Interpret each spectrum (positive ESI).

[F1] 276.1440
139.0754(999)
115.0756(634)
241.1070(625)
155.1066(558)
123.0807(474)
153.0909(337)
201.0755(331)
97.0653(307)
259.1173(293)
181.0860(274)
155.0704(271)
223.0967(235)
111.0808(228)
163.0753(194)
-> The ion is C12H22NO6+. Retention 232 s.
Peak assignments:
- 97.0653: C6H9O+
- 111.0808: C7H11O+
- 115.0756: C6H11O2+
- 139.0754: C8H11O2+
- 153.0909: C9H13O2+
- 155.0704: C8H11O3+
- 155.1066: C9H15O2+
- 163.0753: C10H11O2+
- 181.0860: C10H13O3+ (C2H9NO3 lost)
- 201.0755: C9H13O5+ (C3H9NO lost)
- 223.0967: C12H15O4+ (2 H2O + NH3 lost)
- 241.1070: C12H17O5+ (H2O + NH3 lost)
- 259.1173: C12H19O6+ (NH3 lost)

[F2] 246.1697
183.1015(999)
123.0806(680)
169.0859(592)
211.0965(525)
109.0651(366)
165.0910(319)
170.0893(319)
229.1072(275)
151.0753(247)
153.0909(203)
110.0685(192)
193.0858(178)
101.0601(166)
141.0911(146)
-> Likely formula C12H20O4 ([M+NH4]+, ion C12H24NO4+). Retention 225 s.
Peak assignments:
- 101.0601: C5H9O2+
- 109.0651: C7H9O+
- 141.0911: C8H13O2+
- 151.0753: C9H11O2+ (C3H13NO2 lost)
- 153.0909: C9H13O2+ (C3H11NO2 lost)
- 165.0910: C10H13O2+ (C2H11NO2 lost)
- 169.0859: C9H13O3+ (C3H11NO lost)
- 183.1015: C10H15O3+ (C2H9NO lost)

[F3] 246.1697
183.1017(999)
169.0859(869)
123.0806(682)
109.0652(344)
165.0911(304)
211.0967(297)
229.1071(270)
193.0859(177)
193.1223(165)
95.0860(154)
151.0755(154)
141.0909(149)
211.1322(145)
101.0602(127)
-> Likely formula C12H20O4 ([M+NH4]+, ion C12H24NO4+). Retention 231 s.
Peak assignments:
- 95.0860: C7H11+
- 101.0602: C5H9O2+
- 109.0652: C7H9O+
- 141.0909: C8H13O2+
- 151.0755: C9H11O2+ (C3H13NO2 lost)
- 165.0911: C10H13O2+ (C2H11NO2 lost)
- 169.0859: C9H13O3+ (C3H11NO lost)
- 183.1017: C10H15O3+ (C2H9NO lost)
- 193.1223: C12H17O2+ (2 H2O + NH3 lost)

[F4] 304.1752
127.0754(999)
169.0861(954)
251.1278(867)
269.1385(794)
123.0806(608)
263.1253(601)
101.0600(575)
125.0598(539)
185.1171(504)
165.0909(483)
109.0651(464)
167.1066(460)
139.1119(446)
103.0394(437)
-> Likely formula C14H22O6 ([M+NH4]+, ion C14H26NO6+). Retention 230 s.
Peak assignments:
- 101.0600: C5H9O2+
- 103.0394: C4H7O3+
- 109.0651: C7H9O+
- 125.0598: C7H9O2+
- 127.0754: C7H11O2+
- 139.1119: C9H15O+
- 165.0909: C10H13O2+
- 167.1066: C10H15O2+
- 169.0861: C9H13O3+
- 185.1171: C10H17O3+
- 251.1278: C14H19O4+ (2 H2O + NH3 lost)
- 269.1385: C14H21O5+ (H2O + NH3 lost)

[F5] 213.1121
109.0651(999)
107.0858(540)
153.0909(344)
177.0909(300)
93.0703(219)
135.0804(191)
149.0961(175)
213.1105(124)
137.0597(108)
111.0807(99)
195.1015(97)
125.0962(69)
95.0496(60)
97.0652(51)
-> The ion is C11H17O4+. Retention 235 s.
Peak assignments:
- 93.0703: C7H9+
- 95.0496: C6H7O+
- 97.0652: C6H9O+
- 107.0858: C8H11+
- 109.0651: C7H9O+
- 111.0807: C7H11O+
- 125.0962: C8H13O+ (C3H4O3 lost)
- 137.0597: C8H9O2+ (C3H8O2 lost)
- 149.0961: C10H13O+ (CH2O2 + H2O lost)
- 153.0909: C9H13O2+ (C2H4O2 lost)
- 177.0909: C11H13O2+ (2 H2O lost)
- 195.1015: C11H15O3+ (H2O lost)
- 213.1105: C11H17O4+ (precursor)

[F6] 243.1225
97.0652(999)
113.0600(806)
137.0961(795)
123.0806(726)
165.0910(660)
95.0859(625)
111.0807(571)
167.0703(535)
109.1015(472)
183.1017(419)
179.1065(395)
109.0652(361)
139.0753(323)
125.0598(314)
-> The ion is C12H19O5+. Retention 226 s.
Peak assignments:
- 95.0859: C7H11+
- 97.0652: C6H9O+
- 109.0652: C7H9O+
- 109.1015: C8H13+
- 111.0807: C7H11O+
- 113.0600: C6H9O2+
- 125.0598: C7H9O2+
- 139.0753: C8H11O2+
- 165.0910: C10H13O2+ (C2H6O3 lost)
- 167.0703: C9H11O3+ (C3H8O2 lost)
- 179.1065: C11H15O2+ (CH2O2 + H2O lost)
- 183.1017: C10H15O3+ (C2H4O2 lost)

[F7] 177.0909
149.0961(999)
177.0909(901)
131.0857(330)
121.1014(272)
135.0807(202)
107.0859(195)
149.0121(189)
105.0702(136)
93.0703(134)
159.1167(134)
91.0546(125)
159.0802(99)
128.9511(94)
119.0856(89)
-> The ion is C11H13O2+. May be an in-source fragment of F5. Retention 233 s.
Peak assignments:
- 91.0546: C7H7+ (C4H6O2 lost)
- 93.0703: C7H9+ (C4H4O2 lost)
- 105.0702: C8H9+ (C3H4O2 lost)
- 107.0859: C8H11+ (C3H2O2 lost)
- 119.0856: C9H11+ (C2H2O2 lost)
- 131.0857: C10H11+ (CH2O2 lost)
- 149.0961: C10H13O+ (CO lost)
- 159.0802: C11H11O+ (H2O lost)
- 177.0909: C11H13O2+ (precursor)

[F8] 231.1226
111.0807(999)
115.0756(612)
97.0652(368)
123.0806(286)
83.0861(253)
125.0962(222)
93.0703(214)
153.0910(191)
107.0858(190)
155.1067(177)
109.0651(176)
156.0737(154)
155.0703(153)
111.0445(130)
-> Likely formula C11H18O5 ([M+H]+, ion C11H19O5+). Retention 235 s.
Peak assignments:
- 83.0861: C6H11+
- 93.0703: C7H9+
- 97.0652: C6H9O+
- 107.0858: C8H11+
- 109.0651: C7H9O+
- 111.0445: C6H7O2+
- 111.0807: C7H11O+
- 115.0756: C6H11O2+
- 125.0962: C8H13O+
- 153.0910: C9H13O2+ (C2H6O3 lost)
- 155.0703: C8H11O3+ (C3H8O2 lost)
- 155.1067: C9H15O2+ (C2H4O3 lost)

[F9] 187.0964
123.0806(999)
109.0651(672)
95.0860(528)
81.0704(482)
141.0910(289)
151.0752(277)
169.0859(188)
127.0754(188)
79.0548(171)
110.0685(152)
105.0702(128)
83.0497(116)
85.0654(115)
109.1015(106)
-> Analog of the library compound (CC=CC(CC(=O)O)CC(=O)O); mass difference +14.0157, +CH2. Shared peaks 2, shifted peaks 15. Likely C9H14O4, observed as [M+H]+. The formula is firmer than the structure. Retention 228 s.
Peak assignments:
- 79.0548: C6H7+
- 81.0704: C6H9+
- 85.0654: C5H9O+
- 95.0860: C7H11+ (C2H4O4 lost)
- 105.0702: C8H9+ (CH6O4 lost)
- 109.0651: C7H9O+ (C2H6O3 lost)
- 127.0754: C7H11O2+ (C2H4O2 lost)
- 141.0910: C8H13O2+ (CH2O2 lost)
- 151.0752: C9H11O2+ (2 H2O lost)
- 169.0859: C9H13O3+ (H2O lost)

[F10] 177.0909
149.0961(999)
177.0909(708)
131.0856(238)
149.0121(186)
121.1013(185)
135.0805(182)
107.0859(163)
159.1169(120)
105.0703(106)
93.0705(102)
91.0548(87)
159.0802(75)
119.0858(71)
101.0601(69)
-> The ion is C11H13O2+. Retention 227 s.
Peak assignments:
- 91.0548: C7H7+ (C4H6O2 lost)
- 93.0705: C7H9+ (C4H4O2 lost)
- 101.0601: C5H9O2+ (C6H4 lost)
- 105.0703: C8H9+ (C3H4O2 lost)
- 107.0859: C8H11+ (C3H2O2 lost)
- 119.0858: C9H11+ (C2H2O2 lost)
- 131.0856: C10H11+ (CH2O2 lost)
- 149.0961: C10H13O+ (CO lost)
- 159.0802: C11H11O+ (H2O lost)
- 177.0909: C11H13O2+ (precursor)

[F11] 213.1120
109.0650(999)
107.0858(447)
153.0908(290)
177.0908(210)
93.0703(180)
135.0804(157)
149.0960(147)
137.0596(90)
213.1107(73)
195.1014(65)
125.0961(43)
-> Likely formula C11H16O4 ([M+H]+, ion C11H17O4+). Retention 229 s.
Peak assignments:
- 93.0703: C7H9+
- 107.0858: C8H11+
- 109.0650: C7H9O+
- 125.0961: C8H13O+ (C3H4O3 lost)
- 137.0596: C8H9O2+ (C3H8O2 lost)
- 149.0960: C10H13O+ (CH2O2 + H2O lost)
- 153.0908: C9H13O2+ (C2H4O2 lost)
- 177.0908: C11H13O2+ (2 H2O lost)
- 195.1014: C11H15O3+ (H2O lost)
- 213.1107: C11H17O4+ (precursor)

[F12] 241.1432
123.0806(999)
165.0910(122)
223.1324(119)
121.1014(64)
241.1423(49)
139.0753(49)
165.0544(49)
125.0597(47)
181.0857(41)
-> Likely formula C13H20O4 ([M+H]+, ion C13H21O4+). Retention 228 s.
Peak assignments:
- 125.0597: C7H9O2+
- 139.0753: C8H11O2+
- 165.0910: C10H13O2+ (C3H8O2 lost)
- 181.0857: C10H13O3+ (C3H8O lost)
- 241.1423: C13H21O4+ (precursor)

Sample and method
Acquired on: Q Exactive
Study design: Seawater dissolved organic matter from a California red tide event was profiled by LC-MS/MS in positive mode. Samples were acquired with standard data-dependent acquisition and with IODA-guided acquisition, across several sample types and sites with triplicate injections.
This injection: method: IODA acquisition, positive mode; run type: blank
Dataset: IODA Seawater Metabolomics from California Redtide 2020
